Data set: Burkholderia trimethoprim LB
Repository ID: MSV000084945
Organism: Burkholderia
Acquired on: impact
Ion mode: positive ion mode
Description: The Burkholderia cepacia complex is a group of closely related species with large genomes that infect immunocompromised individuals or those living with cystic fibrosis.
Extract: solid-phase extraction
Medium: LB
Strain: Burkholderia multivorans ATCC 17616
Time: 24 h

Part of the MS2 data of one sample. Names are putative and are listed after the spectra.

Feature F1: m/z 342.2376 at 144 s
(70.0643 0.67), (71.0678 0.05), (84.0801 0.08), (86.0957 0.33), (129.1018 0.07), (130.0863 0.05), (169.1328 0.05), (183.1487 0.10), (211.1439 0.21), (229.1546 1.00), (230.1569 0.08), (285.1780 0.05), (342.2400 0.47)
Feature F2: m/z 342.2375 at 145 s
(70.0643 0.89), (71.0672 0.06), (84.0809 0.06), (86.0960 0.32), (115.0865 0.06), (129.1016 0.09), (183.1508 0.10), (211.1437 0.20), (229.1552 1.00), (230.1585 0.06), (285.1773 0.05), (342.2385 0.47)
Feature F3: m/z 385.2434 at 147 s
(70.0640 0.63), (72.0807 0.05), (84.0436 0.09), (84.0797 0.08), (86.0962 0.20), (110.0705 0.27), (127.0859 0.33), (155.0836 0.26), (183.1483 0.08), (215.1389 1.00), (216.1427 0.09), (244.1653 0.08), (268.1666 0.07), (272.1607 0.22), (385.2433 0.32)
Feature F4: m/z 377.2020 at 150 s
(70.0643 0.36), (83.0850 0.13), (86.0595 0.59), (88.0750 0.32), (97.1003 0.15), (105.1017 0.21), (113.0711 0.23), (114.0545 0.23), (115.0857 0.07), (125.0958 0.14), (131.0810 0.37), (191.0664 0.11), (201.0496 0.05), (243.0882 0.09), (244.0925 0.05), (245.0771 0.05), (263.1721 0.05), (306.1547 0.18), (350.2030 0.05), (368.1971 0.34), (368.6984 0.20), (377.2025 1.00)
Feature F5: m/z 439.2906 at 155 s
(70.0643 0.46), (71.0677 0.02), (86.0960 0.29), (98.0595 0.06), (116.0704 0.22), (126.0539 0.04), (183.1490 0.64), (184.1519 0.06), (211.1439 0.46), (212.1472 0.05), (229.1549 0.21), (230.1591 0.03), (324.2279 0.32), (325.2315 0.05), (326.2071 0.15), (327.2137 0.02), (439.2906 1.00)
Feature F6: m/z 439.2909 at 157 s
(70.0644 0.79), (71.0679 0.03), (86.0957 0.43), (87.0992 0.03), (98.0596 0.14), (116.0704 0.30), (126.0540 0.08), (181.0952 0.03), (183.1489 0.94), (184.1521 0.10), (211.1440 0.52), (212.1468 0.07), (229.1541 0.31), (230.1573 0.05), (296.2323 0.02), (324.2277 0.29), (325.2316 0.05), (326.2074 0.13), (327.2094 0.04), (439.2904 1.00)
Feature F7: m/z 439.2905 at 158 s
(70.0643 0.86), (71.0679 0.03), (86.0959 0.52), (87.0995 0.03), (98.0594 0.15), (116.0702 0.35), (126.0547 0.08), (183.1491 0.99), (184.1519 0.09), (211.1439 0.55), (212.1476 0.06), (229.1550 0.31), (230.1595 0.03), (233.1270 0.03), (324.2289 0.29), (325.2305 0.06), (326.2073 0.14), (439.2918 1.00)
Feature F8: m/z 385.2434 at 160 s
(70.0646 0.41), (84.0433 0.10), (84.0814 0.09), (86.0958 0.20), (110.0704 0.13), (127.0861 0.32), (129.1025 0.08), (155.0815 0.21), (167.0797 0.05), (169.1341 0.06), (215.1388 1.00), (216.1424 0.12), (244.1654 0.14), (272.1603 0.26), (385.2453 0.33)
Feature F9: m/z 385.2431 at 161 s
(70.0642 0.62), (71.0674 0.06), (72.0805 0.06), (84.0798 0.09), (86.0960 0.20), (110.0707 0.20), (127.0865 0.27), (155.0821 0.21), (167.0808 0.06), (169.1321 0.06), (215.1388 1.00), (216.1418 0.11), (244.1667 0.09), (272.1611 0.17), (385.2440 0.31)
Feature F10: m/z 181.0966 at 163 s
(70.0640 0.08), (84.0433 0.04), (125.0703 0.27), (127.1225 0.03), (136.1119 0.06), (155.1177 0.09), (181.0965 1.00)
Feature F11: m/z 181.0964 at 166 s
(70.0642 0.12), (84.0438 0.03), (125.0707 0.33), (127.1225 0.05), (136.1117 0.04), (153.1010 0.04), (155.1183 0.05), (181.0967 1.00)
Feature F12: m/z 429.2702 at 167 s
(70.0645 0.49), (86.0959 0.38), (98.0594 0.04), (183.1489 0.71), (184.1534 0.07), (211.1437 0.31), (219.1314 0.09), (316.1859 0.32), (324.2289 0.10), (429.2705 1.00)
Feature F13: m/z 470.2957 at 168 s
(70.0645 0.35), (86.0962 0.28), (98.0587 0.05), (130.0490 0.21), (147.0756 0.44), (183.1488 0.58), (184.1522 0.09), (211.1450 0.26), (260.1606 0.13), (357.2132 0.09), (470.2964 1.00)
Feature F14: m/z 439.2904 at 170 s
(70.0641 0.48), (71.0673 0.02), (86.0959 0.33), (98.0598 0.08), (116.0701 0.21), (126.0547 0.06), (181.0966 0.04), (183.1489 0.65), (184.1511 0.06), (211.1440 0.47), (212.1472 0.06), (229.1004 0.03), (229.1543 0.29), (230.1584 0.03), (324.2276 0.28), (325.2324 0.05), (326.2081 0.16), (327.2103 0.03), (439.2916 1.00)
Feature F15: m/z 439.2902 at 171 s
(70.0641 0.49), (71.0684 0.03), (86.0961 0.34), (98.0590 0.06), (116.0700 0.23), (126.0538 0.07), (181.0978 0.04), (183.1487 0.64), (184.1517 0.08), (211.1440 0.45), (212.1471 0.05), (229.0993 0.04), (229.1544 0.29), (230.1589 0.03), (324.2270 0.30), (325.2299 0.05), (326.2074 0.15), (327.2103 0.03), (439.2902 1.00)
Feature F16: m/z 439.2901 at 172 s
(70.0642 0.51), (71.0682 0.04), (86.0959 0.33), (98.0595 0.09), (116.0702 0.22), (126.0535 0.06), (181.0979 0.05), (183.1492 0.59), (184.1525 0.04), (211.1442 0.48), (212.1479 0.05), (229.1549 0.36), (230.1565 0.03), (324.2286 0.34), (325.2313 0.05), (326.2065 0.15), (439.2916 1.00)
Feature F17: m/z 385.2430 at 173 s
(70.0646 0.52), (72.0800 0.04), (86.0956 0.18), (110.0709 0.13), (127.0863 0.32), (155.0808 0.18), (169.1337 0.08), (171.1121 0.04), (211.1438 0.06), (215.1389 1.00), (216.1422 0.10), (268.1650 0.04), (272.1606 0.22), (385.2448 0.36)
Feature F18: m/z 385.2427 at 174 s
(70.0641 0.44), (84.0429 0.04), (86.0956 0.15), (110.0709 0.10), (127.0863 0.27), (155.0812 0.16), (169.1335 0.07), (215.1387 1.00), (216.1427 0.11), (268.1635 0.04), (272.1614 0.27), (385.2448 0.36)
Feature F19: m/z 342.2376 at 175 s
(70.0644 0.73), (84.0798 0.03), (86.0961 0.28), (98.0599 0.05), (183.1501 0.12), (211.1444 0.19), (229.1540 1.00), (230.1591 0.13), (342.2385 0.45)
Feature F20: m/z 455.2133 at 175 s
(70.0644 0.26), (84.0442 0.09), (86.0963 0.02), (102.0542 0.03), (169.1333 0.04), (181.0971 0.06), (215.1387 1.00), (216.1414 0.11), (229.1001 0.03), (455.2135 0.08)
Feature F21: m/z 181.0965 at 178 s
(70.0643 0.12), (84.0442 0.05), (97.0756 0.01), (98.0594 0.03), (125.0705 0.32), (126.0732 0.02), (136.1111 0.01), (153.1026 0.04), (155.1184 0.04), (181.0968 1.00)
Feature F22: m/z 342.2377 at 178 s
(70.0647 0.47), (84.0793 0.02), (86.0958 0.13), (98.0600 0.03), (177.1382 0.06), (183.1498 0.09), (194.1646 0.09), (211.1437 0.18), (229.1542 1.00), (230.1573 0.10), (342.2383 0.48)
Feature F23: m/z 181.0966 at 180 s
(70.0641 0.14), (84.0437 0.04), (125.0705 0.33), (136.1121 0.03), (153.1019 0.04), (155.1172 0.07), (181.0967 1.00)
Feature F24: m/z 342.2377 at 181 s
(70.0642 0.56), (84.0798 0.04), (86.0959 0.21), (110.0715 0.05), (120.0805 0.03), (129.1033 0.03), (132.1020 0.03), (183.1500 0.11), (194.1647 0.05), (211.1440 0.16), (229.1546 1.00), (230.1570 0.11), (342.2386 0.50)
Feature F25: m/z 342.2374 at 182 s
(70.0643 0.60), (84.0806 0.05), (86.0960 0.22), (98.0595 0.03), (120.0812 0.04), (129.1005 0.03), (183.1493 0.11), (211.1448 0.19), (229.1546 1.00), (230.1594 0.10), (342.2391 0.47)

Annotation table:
F1 (342.2376): diprotin A, C17H31N3O4, [M+H]+, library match (level 2). SMILES CCC(C)C(N)C(=O)N1CCCC1C(=O)NC(C(=O)O)C(C)CC Regioisomers cannot be ruled out by MS2.
Peak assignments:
- 70.0643 C4H8N+
- 84.0801 C5H10N+
- 86.0957 C5H12N+
- 129.1018 C6H13N2O+
- 229.1546 C11H21N2O3+
- 342.2400 C17H32N3O4+ precursor
F2 (342.2375): Putatively diprotin A (C17H31N3O4, [M+H]+): CCC(C)C(N)C(=O)N1CCCC1C(=O)NC(C(=O)O)C(C)CC Stereochemistry is not determined.
Peak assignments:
- 70.0643 C4H8N+
- 84.0809 C5H10N+
- 86.0960 C5H12N+
- 129.1016 C6H13N2O+
- 229.1552 C11H21N2O3+
- 342.2385 C17H32N3O4+ precursor
F3 (385.2434): Ion C18H33N4O5+, likely [M+H]+ of C18H32N4O5; structure open.
Candidates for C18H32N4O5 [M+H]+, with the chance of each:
- CC(C)CC(N)C(=O)NCC(=O)N1CCCC1C(=O)NC(C(=O)O)C(C)C (in silico) 0.11
- CCC(C)C(N)C(=O)NCC(=O)N1CCCC1C(=O)NC(C(=O)O)C(C)C (in silico) 0.09
- none of these 0.80
Peak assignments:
- 70.0640 C4H8N+
- 72.0807 C4H10N+
- 84.0436 C4H6NO+
- 84.0797 C5H10N+
- 86.0962 C5H12N+
- 110.0705 C5H8N3+
- 127.0859 C6H11N2O+
- 155.0836 C12H11+
- 215.1389 C10H19N2O3+
- 244.1653 C11H22N3O3+
- 268.1666 C13H22N3O3+
- 272.1607 C12H22N3O4+
- 385.2433 C18H33N4O5+ precursor
F4 (377.2020): Level 4: C19H26N6O | [M+Na]+.
Peak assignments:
- 70.0643 C4H8N+
- 83.0850 C6H11+
- 86.0595 C4H8NO+
- 88.0750 C4H10NO+
- 97.1003 C7H13+
- 105.1017 C4H13N2O+
- 113.0711 C5H9N2O+
- 115.0857 C5H11N2O+
- 125.0958 C8H13O+
- 243.0882 C15H12N2Na+
- 245.0771 C13H10N4Na+
- 306.1547 C17H21N3NaO+ (loss of C2H5N3)
- 377.2025 C19H26N6NaO+ precursor
F5 (439.2906): Ion C22H39N4O5+, likely [M+H]+ of C22H38N4O5; structure open. Estimated probability 0.97.
Candidates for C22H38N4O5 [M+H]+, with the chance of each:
- CC(C)CC(N)C(=O)N1CCCC1C(=O)NC(CC(C)C)C(=O)N1CCCC1C(=O)O (in silico) 0.07
- CCC(C)C(N)C(=O)N1CCCC1C(=O)NC(CC(C)C)C(=O)N1CCCC1C(=O)O (in silico) 0.04
- CCC(C)C(NC(=O)C1CCCN1C(=O)C(N)CC(C)C)C(=O)N1CCCC1C(=O)O (in silico) 0.03
- none of these 0.86
Peak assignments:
- 70.0643 C4H8N+
- 86.0960 C5H12N+
- 98.0595 C5H8NO+
- 116.0704 C5H10NO2+
- 126.0539 C6H8NO2+
- 229.1549 C11H21N2O3+
- 324.2279 C17H30N3O3+
- 326.2071 C16H28N3O4+
- 439.2906 C22H39N4O5+ precursor
F6 (439.2909): Ion C22H39N4O5+, likely [M+H]+ of C22H38N4O5; structure open.
Candidates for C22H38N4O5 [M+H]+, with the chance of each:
- CC(C)CC(N)C(=O)N1CCCC1C(=O)N1CCCC1C(=O)NC(CC(C)C)C(=O)O 0.04
- CCC(C)C(NC(=O)C1CCCN1C(=O)C1CCCN1C(=O)C(N)CC(C)C)C(=O)O (in silico) 0.04
- CCC(C)C(N)C(=O)N1CCCC1C(=O)N1CCCC1C(=O)NC(C(=O)O)C(C)CC (in silico) 0.03
- CCC(C)C(N)C(=O)N1CCCC1C(=O)N1CCCC1C(=O)NC(CC(C)C)C(=O)O (in silico) 0.03
- none of these 0.86
Peak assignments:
- 70.0644 C4H8N+
- 86.0957 C5H12N+
- 98.0596 C5H8NO+
- 116.0704 C5H10NO2+
- 126.0540 C6H8NO2+
- 229.1541 C11H21N2O3+
- 324.2277 C17H30N3O3+
- 439.2904 C22H39N4O5+ precursor
F7 (439.2905): Ion C22H39N4O5+, likely [M+H]+ of C22H38N4O5; structure open. Likely class: Polypeptides. Estimated probability 0.97.
Candidates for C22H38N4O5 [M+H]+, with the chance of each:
- CC(C)CC(N)C(=O)N1CCCC1C(=O)N1CCCC1C(=O)NC(CC(C)C)C(=O)O 0.04
- CCC(C)C(NC(=O)C1CCCN1C(=O)C1CCCN1C(=O)C(N)CC(C)C)C(=O)O (in silico) 0.04
- CCC(C)C(N)C(=O)N1CCCC1C(=O)N1CCCC1C(=O)NC(C(=O)O)C(C)CC (in silico) 0.03
- CCC(C)C(N)C(=O)N1CCCC1C(=O)N1CCCC1C(=O)NC(CC(C)C)C(=O)O (in silico) 0.03
- none of these 0.86
Peak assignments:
- 70.0643 C4H8N+
- 86.0959 C5H12N+
- 98.0594 C5H8NO+
- 116.0702 C5H10NO2+
- 126.0547 C6H8NO2+
- 229.1550 C11H21N2O3+
- 324.2289 C17H30N3O3+
- 439.2918 C22H39N4O5+ precursor
F8 (385.2434): Ion C18H33N4O5+, likely [M+H]+ of C18H32N4O5; structure open. Likely class: Polypeptides. Estimated probability 0.98.
Candidates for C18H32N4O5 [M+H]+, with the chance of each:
- CC(C)CC(N)C(=O)NCC(=O)N1CCCC1C(=O)NC(C(=O)O)C(C)C (in silico) 0.11
- CCC(C)C(N)C(=O)NCC(=O)N1CCCC1C(=O)NC(C(=O)O)C(C)C (in silico) 0.09
- none of these 0.80
Peak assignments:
- 70.0646 C4H8N+
- 84.0433 C4H6NO+
- 84.0814 C5H10N+
- 86.0958 C5H12N+
- 110.0704 C5H8N3+
- 127.0861 C6H11N2O+
- 129.1025 C6H13N2O+
- 155.0815 C7H11N2O2+
- 167.0797 C8H11N2O2+
- 169.1341 C9H17N2O+
- 215.1388 C10H19N2O3+
- 244.1654 C11H22N3O3+
- 272.1603 C12H22N3O4+
- 385.2453 C18H33N4O5+ precursor
F9 (385.2431): Ion C18H33N4O5+, likely [M+H]+ of C18H32N4O5; structure open. Estimated probability 0.99.
Candidates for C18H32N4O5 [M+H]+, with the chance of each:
- CC(C)CC(N)C(=O)NCC(=O)N1CCCC1C(=O)NC(C(=O)O)C(C)C (in silico) 0.11
- CCC(C)C(N)C(=O)NCC(=O)N1CCCC1C(=O)NC(C(=O)O)C(C)C (in silico) 0.09
- none of these 0.80
Peak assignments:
- 70.0642 C4H8N+
- 72.0805 C4H10N+
- 84.0798 C5H10N+
- 86.0960 C5H12N+
- 110.0707 C5H8N3+
- 127.0865 C6H11N2O+
- 155.0821 C7H11N2O2+
- 167.0808 C8H11N2O2+
- 169.1321 C9H17N2O+
- 215.1388 C10H19N2O3+
- 385.2440 C18H33N4O5+ precursor
F10 (181.0966): The ion is C9H13N2O2+.
Peak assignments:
- 70.0640 C4H8N+
- 84.0433 C4H6NO+ (loss of C5H7NO)
- 125.0703 C6H9N2O+ (loss of C3H4O)
- 181.0965 C9H13N2O2+ precursor
F11 (181.0964): The ion is C9H13N2O2+. Possibly formed in the source.
Peak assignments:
- 70.0642 C4H8N+
- 84.0438 C4H6NO+ (loss of C5H7NO)
- 125.0707 C6H9N2O+ (loss of C3H4O)
- 153.1010 C8H13N2O+ (loss of CO)
- 181.0967 C9H13N2O2+ precursor
F12 (429.2702): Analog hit: diprotin A | CCC(C)C(N)C(=O)N1CCCC1C(=O)NC(C(=O)O)C(C)CC | [M+H]+ | delta +87.0320 | +C3H5NO2. Formula C20H36N4O6, [M+H]+. The scaffold is a hypothesis.
Peak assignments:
- 70.0645 C4H8N+
- 86.0959 C5H12N+
- 98.0594 C5H8NO+
- 219.1314 C9H19N2O4+
- 316.1859 C14H26N3O5+
- 429.2705 C20H37N4O6+ precursor
F13 (470.2957): Ion C22H40N5O6+, likely [M+H]+ of C22H39N5O6; structure open. Likely class: Polypeptides. Estimated probability 0.98.
Peak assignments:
- 70.0645 C4H8N+
- 86.0962 C5H12N+
- 130.0490 C5H8NO3+
- 147.0756 C5H11N2O3+
- 260.1606 C11H22N3O4+
- 470.2964 C22H40N5O6+ precursor
F14 (439.2904): Ion C22H39N4O5+, likely [M+H]+ of C22H38N4O5; structure open. Estimated probability 0.97.
Candidates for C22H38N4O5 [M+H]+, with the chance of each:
- CC(C)CC(N)C(=O)N1CCCC1C(=O)N1CCCC1C(=O)NC(CC(C)C)C(=O)O 0.04
- CCC(C)C(NC(=O)C1CCCN1C(=O)C1CCCN1C(=O)C(N)CC(C)C)C(=O)O (in silico) 0.04
- CCC(C)C(N)C(=O)N1CCCC1C(=O)N1CCCC1C(=O)NC(C(=O)O)C(C)CC (in silico) 0.03
- CCC(C)C(N)C(=O)N1CCCC1C(=O)N1CCCC1C(=O)NC(CC(C)C)C(=O)O (in silico) 0.03
- none of these 0.86
Peak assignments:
- 70.0641 C4H8N+
- 86.0959 C5H12N+
- 98.0598 C5H8NO+
- 116.0701 C5H10NO2+
- 126.0547 C6H8NO2+
- 181.0966 C9H13N2O2+
- 229.1004 C18H13+
- 229.1543 C11H21N2O3+
- 324.2276 C17H30N3O3+
- 439.2916 C22H39N4O5+ precursor
F15 (439.2902): Ion C22H39N4O5+, likely [M+H]+ of C22H38N4O5; structure open. Estimated probability 0.96.
Candidates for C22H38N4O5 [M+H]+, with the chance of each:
- CC(C)CC(N)C(=O)N1CCCC1C(=O)N1CCCC1C(=O)NC(CC(C)C)C(=O)O 0.04
- CCC(C)C(NC(=O)C1CCCN1C(=O)C1CCCN1C(=O)C(N)CC(C)C)C(=O)O (in silico) 0.04
- CCC(C)C(N)C(=O)N1CCCC1C(=O)N1CCCC1C(=O)NC(C(=O)O)C(C)CC (in silico) 0.03
- CCC(C)C(N)C(=O)N1CCCC1C(=O)N1CCCC1C(=O)NC(CC(C)C)C(=O)O (in silico) 0.03
- none of these 0.86
Peak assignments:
- 70.0641 C4H8N+
- 86.0961 C5H12N+
- 98.0590 C5H8NO+
- 116.0700 C5H10NO2+
- 126.0538 C6H8NO2+
- 181.0978 C9H13N2O2+
- 229.0993 C18H13+
- 229.1544 C11H21N2O3+
- 324.2270 C17H30N3O3+
- 439.2902 C22H39N4O5+ precursor
F16 (439.2901): Ion C22H39N4O5+, likely [M+H]+ of C22H38N4O5; structure open. Estimated probability 0.97.
Candidates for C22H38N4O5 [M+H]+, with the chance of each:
- CC(C)CC(N)C(=O)N1CCCC1C(=O)N1CCCC1C(=O)NC(CC(C)C)C(=O)O 0.04
- CCC(C)C(NC(=O)C1CCCN1C(=O)C1CCCN1C(=O)C(N)CC(C)C)C(=O)O (in silico) 0.04
- CCC(C)C(N)C(=O)N1CCCC1C(=O)N1CCCC1C(=O)NC(C(=O)O)C(C)CC (in silico) 0.03
- CCC(C)C(N)C(=O)N1CCCC1C(=O)N1CCCC1C(=O)NC(CC(C)C)C(=O)O (in silico) 0.03
- none of these 0.86
Peak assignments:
- 70.0642 C4H8N+
- 86.0959 C5H12N+
- 98.0595 C5H8NO+
- 116.0702 C5H10NO2+
- 181.0979 C9H13N2O2+
- 229.1549 C11H21N2O3+
- 324.2286 C17H30N3O3+
- 326.2065 C16H28N3O4+
- 439.2916 C22H39N4O5+ precursor
F17 (385.2430): Ion C18H33N4O5+, likely [M+H]+ of C18H32N4O5; structure open. Estimated probability 1.00.
Candidates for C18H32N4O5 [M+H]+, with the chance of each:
- CC(C)CC(N)C(=O)NCC(=O)N1CCCC1C(=O)NC(C(=O)O)C(C)C (in silico) 0.11
- CCC(C)C(N)C(=O)NCC(=O)N1CCCC1C(=O)NC(C(=O)O)C(C)C (in silico) 0.09
- none of these 0.80
Peak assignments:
- 70.0646 C4H8N+
- 86.0956 C5H12N+
- 110.0709 C5H8N3+
- 127.0863 C6H11N2O+
- 155.0808 C7H11N2O2+
- 169.1337 C9H17N2O+
- 215.1389 C10H19N2O3+
- 268.1650 C13H22N3O3+
- 272.1606 C12H22N3O4+
- 385.2448 C18H33N4O5+ precursor
F18 (385.2427): Ion C18H33N4O5+, likely [M+H]+ of C18H32N4O5; structure open.
Candidates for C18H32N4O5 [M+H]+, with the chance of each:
- CC(C)CC(N)C(=O)NCC(=O)N1CCCC1C(=O)NC(C(=O)O)C(C)C (in silico) 0.11
- CCC(C)C(N)C(=O)NCC(=O)N1CCCC1C(=O)NC(C(=O)O)C(C)C (in silico) 0.09
- none of these 0.80
Peak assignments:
- 70.0641 C4H8N+
- 86.0956 C5H12N+
- 110.0709 C5H8N3+
- 127.0863 C6H11N2O+
- 155.0812 C7H11N2O2+
- 169.1335 C9H17N2O+
- 215.1387 C10H19N2O3+
- 268.1635 C13H22N3O3+
- 385.2448 C18H33N4O5+ precursor
F19 (342.2376): [M+H]+ of diprotin A (C17H31N3O4); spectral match. CC(CC)C(N)C(=O)N1CCCC1C(=O)NC(C(=O)O)C(C)CC Regioisomers cannot be ruled out by MS2.
Peak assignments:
- 70.0644 C4H8N+
- 84.0798 C5H10N+
- 86.0961 C5H12N+
- 98.0599 C5H8NO+
- 229.1540 C11H21N2O3+
- 342.2385 C17H32N3O4+ precursor
F20 (455.2133): The ion is C20H31N4O8+.
Peak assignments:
- 70.0644 C4H8N+
- 84.0442 C4H6NO+
- 169.1333 C9H17N2O+
- 181.0971 C9H13N2O2+
- 215.1387 C10H19N2O3+
- 455.2135 C20H31N4O8+ precursor
F21 (181.0965): The ion is C9H13N2O2+.
Peak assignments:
- 70.0643 C4H8N+
- 84.0442 C4H6NO+ (loss of C5H7NO)
- 98.0594 C5H8NO+ (loss of C4H5NO)
- 125.0705 C6H9N2O+ (loss of C3H4O)
- 153.1026 C8H13N2O+ (loss of CO)
- 181.0968 C9H13N2O2+ precursor
F22 (342.2377): Ion C17H32N3O4+, likely [M+H]+ of C17H31N3O4; structure open.
Candidates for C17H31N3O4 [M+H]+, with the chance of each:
- diprotin A, CCC(C)C(N)C(=O)N1CCCC1C(=O)NC(C(=O)O)C(C)CC 0.19
- Leu-Pro-Ile, CCC(C)C(NC(=O)C1CCCN1C(=O)C(N)CC(C)C)C(=O)O 0.05
- Ile-Pro-Leu, CCC(C)C(N)C(=O)N1CCCC1C(=O)NC(CC(C)C)C(=O)O 0.04
- none of these 0.72
Peak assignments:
- 70.0647 C4H8N+
- 86.0958 C5H12N+
- 177.1382 C11H17N2+
- 194.1646 C11H20N3+
- 229.1542 C11H21N2O3+
- 342.2383 C17H32N3O4+ precursor
F23 (181.0966): The ion is C9H13N2O2+. Estimated probability 1.00.
Peak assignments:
- 70.0641 C4H8N+
- 84.0437 C4H6NO+ (loss of C5H7NO)
- 125.0705 C6H9N2O+ (loss of C3H4O)
- 153.1019 C8H13N2O+ (loss of CO)
- 181.0967 C9H13N2O2+ precursor
F24 (342.2377): Ion C17H32N3O4+, likely [M+H]+ of C17H31N3O4; structure open. Estimated probability 0.77.
Candidates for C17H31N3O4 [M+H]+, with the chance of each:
- diprotin A, CCC(C)C(N)C(=O)N1CCCC1C(=O)NC(C(=O)O)C(C)CC 0.19
- Leu-Pro-Ile, CCC(C)C(NC(=O)C1CCCN1C(=O)C(N)CC(C)C)C(=O)O 0.05
- Ile-Pro-Leu, CCC(C)C(N)C(=O)N1CCCC1C(=O)NC(CC(C)C)C(=O)O 0.04
- none of these 0.72
Peak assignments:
- 70.0642 C4H8N+
- 86.0959 C5H12N+
- 110.0715 C5H8N3+
- 194.1647 C11H20N3+
- 229.1546 C11H21N2O3+
- 342.2386 C17H32N3O4+ precursor
F25 (342.2374): C17H31N3O4, seen as [M+H]+. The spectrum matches diprotin A, CCC(C)C(N)C(=O)N1CCCC1C(=O)NC(C(=O)O)C(C)CC (MSI level 2). A positional isomer or stereoisomer could give the same spectrum.
Peak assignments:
- 70.0643 C4H8N+
- 84.0806 C5H10N+
- 86.0960 C5H12N+
- 98.0595 C5H8NO+
- 129.1005 C6H13N2O+
- 229.1546 C11H21N2O3+
- 342.2391 C17H32N3O4+ precursor
